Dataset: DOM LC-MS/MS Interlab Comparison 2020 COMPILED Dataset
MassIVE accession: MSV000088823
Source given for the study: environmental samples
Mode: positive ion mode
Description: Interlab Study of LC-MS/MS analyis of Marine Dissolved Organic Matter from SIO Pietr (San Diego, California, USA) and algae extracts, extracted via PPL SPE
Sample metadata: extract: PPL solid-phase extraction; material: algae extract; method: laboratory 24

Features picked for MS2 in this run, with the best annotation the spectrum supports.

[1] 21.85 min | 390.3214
355.2843 100 C21H39O4+ (loss of H2O + NH3)
299.2583 34 C18H35O3+ (loss of C3H9NO2)
113.0961 15 C7H13O+
83.0856 12 C6H11+
97.1012 10 C7H13+
69.0701 8 C5H9+
85.1014 7 C6H13+
179.1801 6 C13H23+
263.2375 6 C18H31O+
125.1324 5 C9H17+
245.2274 5 C18H29+
135.1165 5 C10H15+
55.0544 4
51.8985 4
Interpretation: Ion formula C21H44NO5+; adduct and structure open. Confidence 0.99.

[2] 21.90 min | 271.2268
95.0856 100 C7H11+
109.1013 73 C8H13+
217.1953 68 C16H25+ (loss of 3 H2O)
235.2059 62 C16H27O+ (loss of 2 H2O)
81.0700 52 C6H9+
207.2110 41 C15H27+ (loss of CH2O2 + H2O)
123.1170 39 C9H15+
137.1326 32 C10H17+
111.1169 31 C8H15+
69.0700 28 C5H9+
97.1013 26 C7H13+
83.0856 23 C6H11+
211.2060 20
133.1015 20 C10H13+
121.1013 20
67.0544 19 C5H7+
151.1481 17 C11H19+
135.1169 15 C10H15+
Interpretation: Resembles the [M+H]+ spectrum of Neodihydroprotolichesterinic acid (CC1C(=O)OC(CCCCCCCCCC(C)(C)C)C1C(=O)O, m/z 327.2530); the precursor differs by -C3H4O. Formula C16H30O3, [M+H]+. The scaffold is a hypothesis.

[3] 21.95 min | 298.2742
83.0857 100 C6H11+
185.1153 82
97.1013 78 C7H13+
245.2267 76 C18H29+ (loss of 2 H2O + NH3)
284.0312 75
263.2373 66 C18H31O+ (loss of H2O + NH3)
280.2361 65
161.1327 49 C12H17+
81.0700 47 C6H9+
95.0856 46 C7H11+
282.0532 41
248.1724 40
109.1015 40 C8H13+
111.1171 38 C8H15+
121.1014 38
164.1904 37
138.8402 35
168.9739 35
Interpretation: Ion formula C18H36NO2+; adduct and structure open. Confidence 0.91.

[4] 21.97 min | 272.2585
254.2480 100 C16H32NO+ (loss of H2O)
83.0857 32 C6H11+
219.2112 27 C16H27+ (loss of 2 H2O + NH3)
97.1014 26 C7H13+
237.2218 21 C16H29O+ (loss of H2O + NH3)
69.0701 21 C5H9+
177.1637 19 C13H21+ (loss of C3H13NO2)
272.2590 16 C16H34NO2+ (precursor)
149.1329 16 C11H17+
107.0856 15 C8H11+
57.0702 15 C4H9+
135.1169 15 C10H15+
236.2097 14
218.1989 13
111.1170 13 C8H15+
81.0701 13 C6H9+
123.1169 13 C9H15+
95.0856 12 C7H11+
Interpretation: Ion formula C16H34NO2+; adduct and structure open. Confidence 1.00.

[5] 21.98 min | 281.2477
245.2266 100 C18H29+ (loss of 2 H2O)
69.0701 99 C5H9+
97.1013 99 C7H13+
83.0857 87 C6H11+
263.2375 83 C18H31O+ (loss of H2O)
95.0857 79 C7H11+
133.1015 66 C10H13+
111.1170 65 C8H15+
81.0701 58 C6H9+
109.1013 54 C8H13+
147.1169 45 C11H15+
123.1170 41 C9H15+
161.1327 40
107.0857 39 C8H11+
121.1014 39
135.1170 38 C10H15+
119.0856 37 C9H11+
57.0702 31 C4H9+
Interpretation: Ion formula C18H33O2+; adduct and structure open. Class: Fatty Acyls. Confidence 1.00.
